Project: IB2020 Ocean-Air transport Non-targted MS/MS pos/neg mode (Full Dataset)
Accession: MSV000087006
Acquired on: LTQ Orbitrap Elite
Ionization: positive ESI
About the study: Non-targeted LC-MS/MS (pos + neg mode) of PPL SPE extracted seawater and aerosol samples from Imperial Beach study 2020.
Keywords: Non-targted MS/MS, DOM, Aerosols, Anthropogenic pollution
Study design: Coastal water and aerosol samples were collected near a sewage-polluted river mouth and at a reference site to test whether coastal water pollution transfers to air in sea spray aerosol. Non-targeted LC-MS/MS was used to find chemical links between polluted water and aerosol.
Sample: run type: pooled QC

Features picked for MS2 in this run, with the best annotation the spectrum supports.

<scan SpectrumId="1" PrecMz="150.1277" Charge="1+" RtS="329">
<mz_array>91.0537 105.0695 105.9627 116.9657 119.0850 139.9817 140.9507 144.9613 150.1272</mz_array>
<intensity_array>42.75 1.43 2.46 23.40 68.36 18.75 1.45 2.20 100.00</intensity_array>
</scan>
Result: Composition C10H16N+; not identified further. Class: Benzene and substituted derivatives. Estimated probability 1.00.
Peaks:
91.0537 C7H7+
119.0850 C9H11+
150.1272 C10H16N+ precursor

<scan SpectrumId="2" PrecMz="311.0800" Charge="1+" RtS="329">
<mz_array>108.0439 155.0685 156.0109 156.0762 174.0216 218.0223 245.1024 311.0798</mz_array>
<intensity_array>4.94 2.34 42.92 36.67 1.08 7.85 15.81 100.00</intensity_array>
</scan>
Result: Sulfadimethoxine, C12H14N4O4S, [M+H]+, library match (level 2). SMILES COc1cc(NS(=O)(=O)c2ccc(N)cc2)nc(OC)n1. (Benzene and substituted derivatives).
Peaks:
108.0439 C6H6NO+
156.0109 C6H6NO2S+
156.0762 C6H10N3O2+
218.0223 C6H8N3O4S+
245.1024 C12H13N4O2+
311.0798 C12H15N4O4S+ precursor

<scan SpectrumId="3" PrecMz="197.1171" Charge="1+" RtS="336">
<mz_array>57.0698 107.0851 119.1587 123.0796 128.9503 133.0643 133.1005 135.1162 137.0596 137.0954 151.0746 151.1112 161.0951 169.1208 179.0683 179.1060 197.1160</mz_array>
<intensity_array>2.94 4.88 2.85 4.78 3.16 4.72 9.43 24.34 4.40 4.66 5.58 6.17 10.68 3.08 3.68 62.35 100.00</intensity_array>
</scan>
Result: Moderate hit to Loliolide, CC1(C)CC(O)CC2(C)OC(=O)C=C12; C11H16O3 as [M+H]+. The formula is firmer than the structure. Class: Benzofurans.
Peaks:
107.0851 C8H11+
123.0796 C8H11O+
133.1005 C10H13+
135.1162 C10H15+
137.0596 C8H9O2+
137.0954 C9H13O+
151.0746 C9H11O2+
151.1112 C10H15O+
161.0951 C11H13O+
169.1208 C10H17O2+
179.1060 C11H15O2+
197.1160 C11H17O3+ precursor

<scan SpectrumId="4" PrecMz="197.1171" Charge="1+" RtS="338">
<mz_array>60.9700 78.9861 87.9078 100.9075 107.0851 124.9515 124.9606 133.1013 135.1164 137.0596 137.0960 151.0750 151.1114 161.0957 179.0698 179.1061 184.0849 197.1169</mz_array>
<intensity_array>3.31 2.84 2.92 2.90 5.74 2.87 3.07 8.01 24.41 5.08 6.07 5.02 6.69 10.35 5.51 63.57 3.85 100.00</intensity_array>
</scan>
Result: [M+H]+ of C11H16O3. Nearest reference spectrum Loliolide, CC1(C)CC(O)CC2(C)OC(=O)C=C12; the fit is partial, so an isomer is as likely. Compound class: Benzofurans.
Peaks:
107.0851 C8H11+
133.1013 C10H13+
135.1164 C10H15+
137.0596 C8H9O2+
137.0960 C9H13O+
151.0750 C9H11O2+
151.1114 C10H15O+
161.0957 C11H13O+
179.1061 C11H15O2+
197.1169 C11H17O3+ precursor

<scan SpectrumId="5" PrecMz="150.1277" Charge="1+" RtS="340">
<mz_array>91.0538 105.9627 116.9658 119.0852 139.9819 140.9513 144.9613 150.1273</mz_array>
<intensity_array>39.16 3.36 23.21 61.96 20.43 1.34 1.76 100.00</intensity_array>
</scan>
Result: Composition C10H16N+; not identified further. Class: Benzene and substituted derivatives. Estimated probability 1.00.
Peaks:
91.0538 C7H7+
119.0852 C9H11+
150.1273 C10H16N+ precursor

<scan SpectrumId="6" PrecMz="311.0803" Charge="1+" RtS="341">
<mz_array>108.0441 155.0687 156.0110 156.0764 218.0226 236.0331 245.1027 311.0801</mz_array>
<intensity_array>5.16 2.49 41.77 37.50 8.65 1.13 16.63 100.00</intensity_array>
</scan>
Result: C12H14N4O4S, seen as [M+H]+. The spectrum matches Sulfadimethoxine, COc1cc(NS(=O)(=O)c2ccc(N)cc2)nc(OC)n1 (MSI level 2). (Benzene and substituted derivatives).
Peaks:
108.0441 C6H6NO+
156.0110 C6H6NO2S+
156.0764 C6H10N3O2+
218.0226 C6H8N3O4S+
245.1027 C12H13N4O2+
311.0801 C12H15N4O4S+ precursor

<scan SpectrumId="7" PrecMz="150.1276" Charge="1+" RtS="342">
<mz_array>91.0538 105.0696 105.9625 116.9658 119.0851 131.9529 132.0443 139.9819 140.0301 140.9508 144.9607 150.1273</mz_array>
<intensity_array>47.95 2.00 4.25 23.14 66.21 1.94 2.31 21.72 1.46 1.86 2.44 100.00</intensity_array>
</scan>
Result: Composition C10H16N+; not identified further. Class: Benzene and substituted derivatives. Estimated probability 1.00.
Peaks:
91.0538 C7H7+
119.0851 C9H11+
150.1273 C10H16N+ precursor

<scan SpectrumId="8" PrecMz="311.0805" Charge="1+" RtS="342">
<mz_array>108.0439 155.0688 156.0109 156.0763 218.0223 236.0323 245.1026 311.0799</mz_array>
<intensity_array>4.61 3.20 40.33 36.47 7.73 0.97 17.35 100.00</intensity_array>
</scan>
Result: [M+H]+, C12H14N4O4S, COc1cc(NS(=O)(=O)c2ccc(N)cc2)nc(OC)n1, Sulfadimethoxine [level 2]. (Benzenoids > Benzene and substituted derivatives).
Peaks:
108.0439 C6H6NO+
155.0688 C8H11O3+
156.0109 C6H6NO2S+
156.0763 C6H10N3O2+
218.0223 C6H8N3O4S+
245.1026 C12H13N4O2+
311.0799 C12H15N4O4S+ precursor

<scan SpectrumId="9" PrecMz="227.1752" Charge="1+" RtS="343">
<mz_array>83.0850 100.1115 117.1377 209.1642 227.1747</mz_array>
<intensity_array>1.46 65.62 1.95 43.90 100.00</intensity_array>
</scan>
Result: Composition C12H23N2O2+; not identified further. Estimated probability 1.00.
Peaks:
100.1115 C6H14N+
209.1642 C12H21N2O+
227.1747 C12H23N2O2+ precursor

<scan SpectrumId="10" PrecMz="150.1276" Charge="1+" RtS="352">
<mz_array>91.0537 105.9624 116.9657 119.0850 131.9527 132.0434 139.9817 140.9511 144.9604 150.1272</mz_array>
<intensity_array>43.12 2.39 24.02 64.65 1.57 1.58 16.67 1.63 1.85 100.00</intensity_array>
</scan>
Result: Composition C10H16N+; not identified further. Class: Benzene and substituted derivatives. Estimated probability 1.00.
Peaks:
91.0537 C7H7+
119.0850 C9H11+
150.1272 C10H16N+ precursor

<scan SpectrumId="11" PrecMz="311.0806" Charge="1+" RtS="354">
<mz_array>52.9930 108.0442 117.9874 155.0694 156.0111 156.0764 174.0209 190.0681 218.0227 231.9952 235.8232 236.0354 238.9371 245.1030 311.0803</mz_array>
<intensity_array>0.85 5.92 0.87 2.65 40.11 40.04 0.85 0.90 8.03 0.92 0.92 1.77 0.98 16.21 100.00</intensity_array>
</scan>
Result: [M+H]+ of Sulfadimethoxine (C12H14N4O4S); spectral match. COc1cc(NS(=O)(=O)c2ccc(N)cc2)nc(OC)n1. (Benzenoids / Benzene and substituted derivatives).
Peaks:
108.0442 C6H6NO+
156.0111 C6H6NO2S+
156.0764 C6H10N3O2+
218.0227 C6H8N3O4S+
245.1030 C12H13N4O2+
311.0803 C12H15N4O4S+ precursor

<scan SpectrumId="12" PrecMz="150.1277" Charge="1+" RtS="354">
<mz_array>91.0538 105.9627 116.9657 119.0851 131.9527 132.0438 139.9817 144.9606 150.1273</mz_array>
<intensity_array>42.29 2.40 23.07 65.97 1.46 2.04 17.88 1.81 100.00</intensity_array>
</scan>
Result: Composition C10H16N+; not identified further. Class: Benzene and substituted derivatives. Estimated probability 1.00.
Peaks:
91.0538 C7H7+
119.0851 C9H11+
150.1273 C10H16N+ precursor

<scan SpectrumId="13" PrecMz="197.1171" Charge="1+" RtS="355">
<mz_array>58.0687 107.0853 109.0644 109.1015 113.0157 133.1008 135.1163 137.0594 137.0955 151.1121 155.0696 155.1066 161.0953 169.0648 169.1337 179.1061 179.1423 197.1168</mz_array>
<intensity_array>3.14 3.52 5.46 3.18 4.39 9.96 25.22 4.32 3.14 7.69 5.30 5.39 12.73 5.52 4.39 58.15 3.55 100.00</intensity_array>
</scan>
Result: C11H16O3, [M+H]+: Loliolide or an isomer (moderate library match). CC1(C)CC(O)CC2(C)OC(=O)C=C12. Class: Organoheterocyclic compounds / Benzofurans.
Peaks:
107.0853 C8H11+
109.0644 C7H9O+
109.1015 C8H13+
133.1008 C10H13+
135.1163 C10H15+
137.0594 C8H9O2+
137.0955 C9H13O+
151.1121 C10H15O+
161.0953 C11H13O+
179.1061 C11H15O2+
197.1168 C11H17O3+ precursor

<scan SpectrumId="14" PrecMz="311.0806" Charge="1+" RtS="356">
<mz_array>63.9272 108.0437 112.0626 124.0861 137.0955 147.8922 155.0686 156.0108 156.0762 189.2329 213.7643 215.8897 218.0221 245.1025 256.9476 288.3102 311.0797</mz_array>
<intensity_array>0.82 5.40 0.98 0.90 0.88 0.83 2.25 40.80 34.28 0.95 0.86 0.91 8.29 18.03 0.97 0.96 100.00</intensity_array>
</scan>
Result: [M+H]+, C12H14N4O4S, COc1cc(NS(=O)(=O)c2ccc(N)cc2)nc(OC)n1, Sulfadimethoxine [level 2]. Compound class: Benzenoids / Benzene and substituted derivatives.
Peaks:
108.0437 C6H6NO+
156.0108 C6H6NO2S+
156.0762 C6H10N3O2+
218.0221 C6H8N3O4S+
245.1025 C12H13N4O2+
311.0797 C12H15N4O4S+ precursor

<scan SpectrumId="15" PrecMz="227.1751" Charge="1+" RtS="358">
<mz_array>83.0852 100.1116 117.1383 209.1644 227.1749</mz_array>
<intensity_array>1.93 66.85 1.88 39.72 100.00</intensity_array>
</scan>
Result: Composition C12H23N2O2+; not identified further. Estimated probability 1.00.
Peaks:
100.1116 C6H14N+
209.1644 C12H21N2O+
227.1749 C12H23N2O2+ precursor

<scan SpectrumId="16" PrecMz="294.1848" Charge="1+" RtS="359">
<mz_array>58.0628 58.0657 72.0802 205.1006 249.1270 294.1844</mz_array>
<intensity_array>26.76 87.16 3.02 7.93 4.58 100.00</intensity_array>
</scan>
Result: Composition C20H24NO+; not identified further. Estimated probability 0.97.
Peaks:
58.0657 C3H8N+
205.1006 C16H13+
249.1270 C18H17O+
294.1844 C20H24NO+ precursor

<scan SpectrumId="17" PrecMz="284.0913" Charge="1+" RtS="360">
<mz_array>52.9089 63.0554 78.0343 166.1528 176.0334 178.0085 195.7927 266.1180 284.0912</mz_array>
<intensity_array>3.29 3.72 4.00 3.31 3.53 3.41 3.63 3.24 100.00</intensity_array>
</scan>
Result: Unknown.

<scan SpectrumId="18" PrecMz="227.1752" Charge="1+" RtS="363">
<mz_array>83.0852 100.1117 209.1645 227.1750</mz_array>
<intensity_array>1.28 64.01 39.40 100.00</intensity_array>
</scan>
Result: Composition C12H23N2O2+; not identified further. Estimated probability 1.00.
Peaks:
100.1117 C6H14N+
209.1645 C12H21N2O+
227.1750 C12H23N2O2+ precursor

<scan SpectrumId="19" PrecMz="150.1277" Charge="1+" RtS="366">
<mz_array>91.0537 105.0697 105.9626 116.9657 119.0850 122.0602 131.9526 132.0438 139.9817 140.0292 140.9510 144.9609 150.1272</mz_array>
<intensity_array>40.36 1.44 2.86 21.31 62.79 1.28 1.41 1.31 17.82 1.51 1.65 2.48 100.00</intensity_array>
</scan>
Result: Composition C10H16N+; not identified further. Class: Benzene and substituted derivatives. Estimated probability 1.00.
Peaks:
91.0537 C7H7+
119.0850 C9H11+
150.1272 C10H16N+ precursor

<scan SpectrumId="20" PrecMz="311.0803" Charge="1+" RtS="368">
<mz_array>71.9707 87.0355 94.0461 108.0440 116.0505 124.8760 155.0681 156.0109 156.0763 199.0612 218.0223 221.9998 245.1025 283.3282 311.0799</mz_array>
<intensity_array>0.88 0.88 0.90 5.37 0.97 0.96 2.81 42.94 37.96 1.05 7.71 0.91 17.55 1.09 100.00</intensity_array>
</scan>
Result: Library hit: Sulfadimethoxine; C12H14N4O4S; [M+H]+; COc1cc(NS(=O)(=O)c2ccc(N)cc2)nc(OC)n1. Isomers are not excluded. Class: Benzenoids > Benzene and substituted derivatives.
Peaks:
108.0440 C6H6NO+
156.0109 C6H6NO2S+
156.0763 C6H10N3O2+
218.0223 C6H8N3O4S+
245.1025 C12H13N4O2+
311.0799 C12H15N4O4S+ precursor
